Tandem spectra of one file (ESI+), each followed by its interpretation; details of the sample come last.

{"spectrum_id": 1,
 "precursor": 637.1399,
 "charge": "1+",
 "peaks": {"287.055": [100, "C15H11O6+"], "347.076": [46, "C17H15O8+"], "127.039": [37, "C6H7O3+"], "315.050": [17, "C16H11O7+"], "187.060": [10, "C8H11O5+"], "97.029": [10, "C5H5O2+"], "223.023": [10, "C10H7O6+"], "109.028": [9, "C6H5O2+"], "151.039": [6, "C8H7O3+"], "259.060": [6, "C14H11O5+"], "81.034": [4, "C5H5O+"], "69.034": 4, "99.044": 3, "231.050": 3, "493.095": 3, "170.828": 3, "133.121": 2, "85.029": 2}}
Interpretation: Best ion formula, uncertain: C28H29O17+. (p = 0.67). Elutes at 5.3 min.

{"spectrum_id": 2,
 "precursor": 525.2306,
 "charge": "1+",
 "peaks": {"525.229": [100, "precursor"], "481.239": [33, "C23H38NaO9+"], "317.065": 20, "507.219": [13, "C24H36NaO10+"], "289.052": 11, "287.037": [9, "C9H12NaO9+"], "191.035": [7, "C10H7O4+"], "261.182": [6, "C15H26NaO2+"], "243.729": 4, "354.114": 4, "345.130": [4, "C17H22NaO6+"], "463.235": 4, "312.254": 4, "121.982": 4, "163.041": 3, "80.067": 3, "277.178": [3, "C15H26NaO3+"], "121.029": [3, "C7H5O2+"], "100.135": 3}}
Interpretation: C24H38NaO11+; most likely C24H38O11 as [M+Na]+. No structure assigned. (p = 0.91). Elutes at 5.3 min.

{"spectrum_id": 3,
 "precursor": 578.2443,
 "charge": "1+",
 "peaks": {"127.039": [100, "C6H7O3+"], "105.019": [94, "C3H5O4+"], "85.029": [64, "C4H5O2+"], "145.049": [56, "C6H9O4+"], "231.050": [38, "C9H11O7+"], "109.029": [28, "C6H5O2+"], "97.029": [23, "C5H5O2+"], "151.112": [21, "C10H15O+"], "159.029": [16, "C6H7O5+"], "87.008": [15, "C3H3O3+"], "249.060": [12, "C9H13O8+"], "213.039": [10, "C9H9O6+"], "99.044": [9, "C5H7O2+"], "69.034": [8, "C4H5O+"], "189.039": [6, "C7H9O6+"], "81.034": [5, "C5H5O+"], "253.071": [4, "C12H13O6+"], "147.028": 4, "73.029": 3, "193.123": 3, "55.019": 3, "271.081": 2, "95.050": 2, "71.050": 2, "105.070": 1, "235.133": 1, "177.039": 1, "357.082": 1}}
Interpretation: C25H40NO14+; most likely C25H36O14 as [M+NH4]+. No structure assigned. Class: Organooxygen compounds. (p = 0.99). Elutes at 5.3 min.

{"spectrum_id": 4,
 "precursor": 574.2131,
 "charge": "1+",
 "peaks": {"127.039": [100, "C6H7O3+"], "145.049": [88, "C6H9O4+"], "231.050": [61, "C9H11O7+"], "249.060": [42, "C9H13O8+"], "147.080": [30, "C10H11O+"], "105.018": [27, "C3H5O4+"], "85.029": [27, "C4H5O2+"], "97.029": [24, "C5H5O2+"], "99.044": [9, "C5H7O2+"], "147.028": [6, "C5H7O5+"], "213.037": 6, "83.001": 5, "78.929": 5}}
Interpretation: C25H36NO14+; most likely C25H32O14 as [M+NH4]+. No structure assigned. (p = 0.96). Elutes at 5.3 min.

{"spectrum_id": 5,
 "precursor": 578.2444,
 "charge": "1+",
 "peaks": {"127.039": [100, "C6H7O3+"], "105.019": [95, "C3H5O4+"], "85.029": [63, "C4H5O2+"], "145.049": [59, "C6H9O4+"], "231.050": [39, "C9H11O7+"], "97.029": [27, "C5H5O2+"], "109.029": [27, "C6H5O2+"], "151.112": [25, "C10H15O+"], "159.029": [17, "C6H7O5+"], "213.040": [14, "C9H9O6+"], "87.008": [13, "C3H3O3+"], "249.059": 12, "69.034": [11, "C4H5O+"], "99.044": [10, "C5H7O2+"], "81.034": [8, "C5H5O+"], "189.039": [6, "C7H9O6+"], "193.122": 4, "253.072": 3, "73.029": 3, "147.029": 3, "425.425": 2, "83.050": 2, "95.050": 2, "53.070": 2, "99.050": 2, "71.050": 2}}
Interpretation: C25H40NO14+; most likely C25H36O14 as [M+NH4]+. No structure assigned. Class: Organooxygen compounds. (p = 0.99). Elutes at 5.3 min.

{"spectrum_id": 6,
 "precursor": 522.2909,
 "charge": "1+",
 "peaks": {"167.106": [100, "C10H15O2+"], "167.034": [51, "C8H7O4+"], "369.154": 44, "239.128": [41, "C13H19O4+"], "185.117": [39, "C10H17O3+"], "121.101": [38, "C9H13+"], "249.185": [36, "C16H25O2+"], "149.096": [24, "C10H13O+"], "151.112": [24, "C10H15O+"], "267.196": [23, "C16H27O3+"], "139.112": [20, "C9H15O+"], "257.138": [19, "C13H21O5+"], "185.044": [17, "C8H9O5+"], "351.146": 15, "273.065": 14, "99.081": [11, "C6H11O+"], "113.024": [9, "C5H5O3+"], "203.180": [9, "C15H23+"], "272.063": 9, "95.050": [9, "C6H7O+"], "113.096": [8, "C7H13O+"], "95.096": 8, "155.106": [8, "C9H15O2+"], "81.070": [7, "C6H9+"], "121.028": [7, "C7H5O2+"], "462.961": 7, "137.096": [7, "C9H13O+"], "100.982": 6}}
Interpretation: C24H44NO11+; most likely C24H40O11 as [M+NH4]+. No structure assigned. (p = 0.98). Elutes at 5.3 min.

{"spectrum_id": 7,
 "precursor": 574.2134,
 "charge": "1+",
 "peaks": {"105.019": [100, "C3H5O4+"], "127.039": [80, "C6H7O3+"], "85.029": [75, "C4H5O2+"], "145.050": [46, "C6H9O4+"], "231.050": [38, "C9H11O7+"], "97.029": [25, "C5H5O2+"], "189.039": [23, "C7H9O6+"], "109.029": [22, "C6H5O2+"], "189.091": [20, "C12H13O2+"], "231.101": [17, "C14H15O3+"], "103.039": [17, "C4H7O3+"], "161.059": [16, "C10H9O2+"], "159.029": [15, "C6H7O5+"], "87.008": [14, "C3H3O3+"], "147.080": [13, "C10H11O+"], "249.060": [11, "C9H13O8+"], "147.029": [10, "C5H7O5+"], "143.085": [9, "C11H11+"], "69.034": [8, "C4H5O+"], "213.039": [8, "C9H9O6+"], "99.045": [7, "C5H7O2+"], "145.064": [7, "C10H9O+"], "171.028": [5, "C7H7O5+"], "161.096": [5, "C11H13O+"], "71.050": [5, "C4H7O+"], "128.062": 4, "119.086": [4, "C9H11+"], "187.075": [4, "C12H11O2+"]}}
Interpretation: C25H36NO14+; most likely C25H32O14 as [M+NH4]+. No structure assigned. (p = 0.97). Elutes at 5.3 min.

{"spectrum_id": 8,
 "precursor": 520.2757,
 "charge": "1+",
 "peaks": {"237.185": [100, "C15H25O2+"], "272.063": 84, "219.174": [52, "C15H23O+"], "271.060": [49, "C15H11O5+"], "143.107": [20, "C8H15O2+"], "201.164": [18, "C15H21+"], "127.112": [12, "C8H15O+"], "125.096": [8, "C8H13O+"], "145.101": [7, "C11H13+"], "151.112": [7, "C10H15O+"], "109.101": [6, "C8H13+"], "503.249": [5, "C24H39O11+"], "119.085": [4, "C9H11+"], "255.195": 4, "159.117": 4, "520.281": [4, "precursor"], "127.039": 4, "133.101": 4, "105.019": 3, "191.179": 3, "107.086": 3, "95.086": 3, "231.049": 3, "161.132": 3, "145.050": 3, "135.117": 2, "485.242": 2, "121.101": 2}}
Interpretation: C24H42NO11+; most likely C24H38O11 as [M+NH4]+. No structure assigned. (p = 0.99). Elutes at 5.3 min.

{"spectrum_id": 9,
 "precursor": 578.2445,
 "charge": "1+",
 "peaks": {"127.039": [100, "C6H7O3+"], "151.112": [58, "C10H15O+"], "105.019": [56, "C3H5O4+"], "85.029": [55, "C4H5O2+"], "145.049": [53, "C6H9O4+"], "231.049": [48, "C9H11O7+"], "97.029": [25, "C5H5O2+"], "249.060": [21, "C9H13O8+"], "109.029": [19, "C6H5O2+"], "159.029": [12, "C6H7O5+"], "87.008": [10, "C3H3O3+"], "213.039": [9, "C9H9O6+"], "99.045": [8, "C5H7O2+"], "81.034": [7, "C5H5O+"], "69.034": [6, "C4H5O+"], "95.050": [5, "C6H7O+"], "107.085": [5, "C8H11+"], "340.773": 4, "81.070": 4, "147.029": 4, "253.070": 3, "436.754": 3, "189.039": 3, "70.997": 3}}
Interpretation: C25H40NO14+; most likely C25H36O14 as [M+NH4]+. No structure assigned. Class: Organooxygen compounds. (p = 0.99). Elutes at 5.3 min.

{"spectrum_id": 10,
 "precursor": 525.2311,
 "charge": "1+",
 "peaks": {"525.231": [100, "precursor"], "481.241": [30, "C23H38NaO9+"], "507.220": [28, "C24H36NaO10+"], "463.230": [13, "C23H36NaO8+"], "289.053": [4, "C9H14NaO9+"], "277.177": [3, "C15H26NaO3+"], "439.230": [3, "C21H36NaO8+"], "245.063": [2, "C8H14NaO7+"], "421.219": [2, "C21H34NaO7+"], "259.167": [1, "C15H24NaO2+"], "287.036": 1}}
Interpretation: C24H38NaO11+; most likely C24H38O11 as [M+Na]+. No structure assigned. (p = 0.95). Elutes at 5.3 min.

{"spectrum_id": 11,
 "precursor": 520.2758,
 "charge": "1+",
 "peaks": {"143.107": [100, "C8H15O2+"], "272.063": 59, "127.112": [56, "C8H15O+"], "219.174": [40, "C15H23O+"], "271.060": [34, "C15H11O5+"], "201.164": [31, "C15H21+"], "125.096": [30, "C8H13O+"], "109.101": [30, "C8H13+"], "391.159": [24, "C17H27O10+"], "145.101": [22, "C11H13+"], "237.185": [14, "C15H25O2+"], "107.086": [10, "C8H11+"], "119.086": [9, "C9H11+"], "105.018": [9, "C3H5O4+"], "127.039": [8, "C6H7O3+"], "159.117": [7, "C12H15+"], "95.086": [7, "C7H11+"], "85.029": [7, "C4H5O2+"], "135.117": [7, "C10H15+"], "133.101": [7, "C10H13+"], "145.050": [6, "C6H9O4+"], "105.070": [6, "C8H9+"], "161.132": [4, "C12H17+"], "231.049": [4, "C9H11O7+"], "93.070": [4, "C7H9+"], "121.101": 4, "163.112": 4, "131.085": 3}}
Interpretation: C24H42NO11+; most likely C24H38O11 as [M+NH4]+. No structure assigned. (p = 0.99). Elutes at 5.4 min.

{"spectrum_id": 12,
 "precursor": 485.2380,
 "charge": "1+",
 "peaks": {"127.112": [100, "C8H15O+"], "145.101": [78, "C11H13+"], "119.086": [66, "C9H11+"], "109.101": [57, "C8H13+"], "203.179": [54, "C15H23+"], "219.174": [52, "C15H23O+"], "71.050": [42, "C4H7O+"], "85.029": [34, "C4H5O2+"], "127.039": [34, "C6H7O3+"], "143.107": [34, "C8H15O2+"], "201.164": [33, "C15H21+"], "147.117": [32, "C11H15+"], "95.086": [28, "C7H11+"], "105.070": [28, "C8H9+"], "125.096": [27, "C8H13O+"], "81.070": [26, "C6H9+"], "133.101": [25, "C10H13+"], "107.086": [24, "C8H11+"], "237.184": [23, "C15H25O2+"], "121.101": [21, "C9H13+"], "135.117": [19, "C10H15+"], "105.019": [19, "C3H5O4+"], "149.133": [14, "C11H17+"], "115.039": [13, "C5H7O3+"], "161.132": [13, "C12H17+"], "97.029": [12, "C5H5O2+"], "145.049": [11, "C6H9O4+"], "221.190": [11, "C15H25O+"]}}
Interpretation: Composition C24H37O10+; not identified further. (p = 0.92). Elutes at 5.4 min.

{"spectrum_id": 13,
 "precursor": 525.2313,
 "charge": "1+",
 "peaks": {"525.230": [100, "precursor"], "507.220": [32, "C24H36NaO10+"], "481.240": [26, "C23H38NaO9+"], "463.229": [14, "C23H36NaO8+"], "289.053": [3, "C9H14NaO9+"], "277.177": [3, "C15H26NaO3+"], "439.230": [2, "C21H36NaO8+"], "421.218": [2, "C21H34NaO7+"], "245.063": [2, "C8H14NaO7+"], "259.167": [1, "C15H24NaO2+"]}}
Interpretation: C24H38NaO11+; most likely C24H38O11 as [M+Na]+. No structure assigned. (p = 0.95). Elutes at 5.4 min.

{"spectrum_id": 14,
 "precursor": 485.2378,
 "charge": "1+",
 "peaks": {"127.112": [100, "C8H15O+"], "145.101": [82, "C11H13+"], "119.086": [82, "C9H11+"], "71.050": [74, "C4H7O+"], "109.101": [71, "C8H13+"], "203.179": [69, "C15H23+"], "219.175": [66, "C15H23O+"], "85.029": [54, "C4H5O2+"], "127.039": [46, "C6H7O3+"], "147.117": [45, "C11H15+"], "143.107": [41, "C8H15O2+"], "105.070": [39, "C8H9+"], "81.070": [39, "C6H9+"], "125.096": [35, "C8H13O+"], "95.086": [34, "C7H11+"], "237.184": [32, "C15H25O2+"], "145.050": [31, "C6H9O4+"], "201.164": [31, "C15H21+"], "105.018": [30, "C3H5O4+"], "107.086": [28, "C8H11+"], "121.101": [27, "C9H13+"], "133.101": [25, "C10H13+"], "97.029": [25, "C5H5O2+"], "485.241": [23, "precursor"], "135.117": [21, "C10H15+"], "161.133": [19, "C12H17+"], "115.039": [17, "C5H7O3+"], "159.117": [16, "C12H15+"]}}
Interpretation: Composition C24H37O10+; not identified further. (p = 0.92). Elutes at 5.4 min.

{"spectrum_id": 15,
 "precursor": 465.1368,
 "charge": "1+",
 "peaks": {"465.136": [100, "precursor"], "421.146": [56, "C19H26NaO9+"], "217.083": [19, "C11H14NaO3+"], "379.136": [11, "C17H24NaO8+"], "216.076": [7, "C11H13NaO3+•"], "271.042": [5, "C9H12NaO8+"], "227.052": [4, "C8H12NaO6+"], "403.135": 2, "185.042": 1, "167.032": 1, "361.126": 1}}
Interpretation: C20H26NaO11+; most likely C20H26O11 as [M+Na]+. No structure assigned. (p = 0.97). Elutes at 5.4 min.
Ranked candidates for C20H26O11 [M+Na]+: CC=Cc1cc(OC)c(OC2OC(COC(=O)CC(=O)O)C(O)C(O)C2O)c(OC)c1 (in silico): 18% | not listed: 82%

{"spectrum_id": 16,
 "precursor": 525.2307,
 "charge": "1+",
 "peaks": {"525.230": [100, "precursor"], "507.219": [29, "C24H36NaO10+"], "481.241": [28, "C23H38NaO9+"], "463.229": [12, "C23H36NaO8+"], "289.052": 4, "277.177": [4, "C15H26NaO3+"], "439.227": 3, "259.167": [2, "C15H24NaO2+"], "245.063": [2, "C8H14NaO7+"], "421.220": [2, "C21H34NaO7+"]}}
Interpretation: C24H38NaO11+; most likely C24H38O11 as [M+Na]+. No structure assigned. (p = 0.95). Elutes at 5.4 min.

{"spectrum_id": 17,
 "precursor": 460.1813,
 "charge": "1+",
 "peaks": {"195.101": [100, "C11H15O3+"], "127.039": [49, "C6H7O3+"], "85.029": [39, "C4H5O2+"], "145.049": [24, "C6H9O4+"], "105.019": [23, "C3H5O4+"], "109.029": [16, "C6H5O2+"], "163.075": [15, "C10H11O2+"], "159.029": [13, "C6H7O5+"], "97.029": [13, "C5H5O2+"], "231.050": [12, "C9H11O7+"], "108.045": 7, "99.044": [6, "C5H7O2+"], "69.034": [5, "C4H5O+"], "248.076": [5, "C9H14NO7+"], "87.008": [4, "C3H3O3+"], "230.067": [4, "C9H12NO6+"], "81.034": 4, "154.062": 3, "126.055": 3, "73.029": 3, "213.039": 2, "147.029": 2, "189.040": 2, "177.039": 1, "135.080": 1, "55.019": 1, "249.059": 1}}
Interpretation: C20H30NO11+; most likely C20H26O11 as [M+NH4]+. No structure assigned. (p = 0.99). Elutes at 5.4 min.
Ranked candidates for C20H26O11 [M+NH4]+: C=CCc1cc(OC)c(OC2OC(COC(=O)CC(=O)O)C(O)C(O)C2O)c(OC)c1 (in silico): 11% | not listed: 89%

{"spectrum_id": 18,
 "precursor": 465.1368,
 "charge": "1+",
 "peaks": {"465.137": [100, "precursor"], "421.147": [54, "C19H26NaO9+"], "217.084": [18, "C11H14NaO3+"], "379.135": [8, "C17H24NaO8+"], "271.042": [6, "C9H12NaO8+"], "216.076": 4, "227.052": [4, "C8H12NaO6+"], "403.136": 2, "450.985": 2, "321.724": 1, "109.029": 1}}
Interpretation: C20H26NaO11+; most likely C20H26O11 as [M+Na]+. No structure assigned. (p = 0.97). Elutes at 5.4 min.
Ranked candidates for C20H26O11 [M+Na]+: CC=Cc1cc(OC)c(OC2OC(COC(=O)CC(=O)O)C(O)C(O)C2O)c(OC)c1 (in silico): 18% | not listed: 82%

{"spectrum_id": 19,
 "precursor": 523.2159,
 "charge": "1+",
 "peaks": {"523.214": [100, "precursor"], "479.225": [25, "C23H36NaO9+"], "353.156": [3, "C16H26NaO7+"], "437.216": [2, "C21H34NaO8+"], "275.161": [2, "C15H24NaO3+"], "287.037": [1, "C9H12NaO9+"], "505.201": 1, "221.189": 1, "289.053": 1, "143.107": 1}}
Interpretation: C24H36NaO11+; most likely C24H36O11 as [M+Na]+. No structure assigned. (p = 0.96). Elutes at 5.4 min.

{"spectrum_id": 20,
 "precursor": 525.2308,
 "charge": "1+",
 "peaks": {"525.230": [100, "precursor"], "507.219": [35, "C24H36NaO10+"], "481.240": [27, "C23H38NaO9+"], "463.229": [14, "C23H36NaO8+"], "277.178": [5, "C15H26NaO3+"], "289.052": [4, "C9H14NaO9+"], "439.228": 3, "421.218": [3, "C21H34NaO7+"], "259.167": [2, "C15H24NaO2+"], "245.063": [2, "C8H14NaO7+"], "476.065": 1, "448.403": 1, "240.941": 1}}
Interpretation: C24H38NaO11+; most likely C24H38O11 as [M+Na]+. No structure assigned. (p = 0.95). Elutes at 5.4 min.

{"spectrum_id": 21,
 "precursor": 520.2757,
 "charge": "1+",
 "peaks": {"143.107": [100, "C8H15O2+"], "125.096": [41, "C8H13O+"], "272.063": 37, "127.112": [36, "C8H15O+"], "271.060": [23, "C15H11O5+"], "237.185": [22, "C15H25O2+"], "219.174": [17, "C15H23O+"], "109.101": [15, "C8H13+"], "391.160": [12, "C17H27O10+"], "145.101": [12, "C11H13+"], "127.039": [11, "C6H7O3+"], "201.163": [8, "C15H21+"], "145.049": [8, "C6H9O4+"], "107.086": [7, "C8H11+"], "85.029": [6, "C4H5O2+"], "231.050": [5, "C9H11O7+"], "105.018": [5, "C3H5O4+"], "71.050": [5, "C4H7O+"], "119.086": [4, "C9H11+"], "109.029": 3, "151.111": 3, "147.117": 2, "271.032": 2, "373.148": 2, "97.029": 2, "167.106": 2, "133.101": 1, "159.117": 1}}
Interpretation: C24H42NO11+; most likely C24H38O11 as [M+NH4]+. No structure assigned. (p = 0.98). Elutes at 5.4 min.

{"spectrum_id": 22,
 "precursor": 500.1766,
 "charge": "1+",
 "peaks": {"101.060": [100, "C5H9O2+"], "127.039": [93, "C6H7O3+"], "217.086": [75, "C13H13O3+"], "85.029": [73, "C4H5O2+"], "105.019": [57, "C3H5O4+"], "145.049": [49, "C6H9O4+"], "97.029": [31, "C5H5O2+"], "109.029": [30, "C6H5O2+"], "231.050": [25, "C9H11O7+"], "159.029": [23, "C6H7O5+"], "189.091": [18, "C12H13O2+"], "99.044": [14, "C5H7O2+"], "189.055": [14, "C11H9O3+"], "87.008": [14, "C3H3O3+"], "177.055": [10, "C10H9O3+"], "71.050": [9, "C4H7O+"], "135.044": [8, "C8H7O2+"], "69.034": [8, "C4H5O+"], "199.075": [7, "C13H11O2+"], "81.034": [7, "C5H5O+"], "235.097": [6, "C13H15O4+"], "73.029": [5, "C3H5O2+"], "147.029": [5, "C5H7O5+"], "213.038": [5, "C9H9O6+"], "137.060": [5, "C8H9O2+"], "147.080": [5, "C10H11O+"], "177.040": [5, "C6H9O6+"], "87.045": [5, "C4H7O2+"]}}
Interpretation: C22H30NO12+; most likely C22H26O12 as [M+NH4]+. No structure assigned. (p = 0.97). Elutes at 5.4 min.

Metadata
Organism or sample type: Matricaria chamomilla var. recutita
Instrument: Orbitrap Fusion
Material: flower
Setting: botanical garden, adult live plants
Dataset: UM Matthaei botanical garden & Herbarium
Keywords: Plant peptides
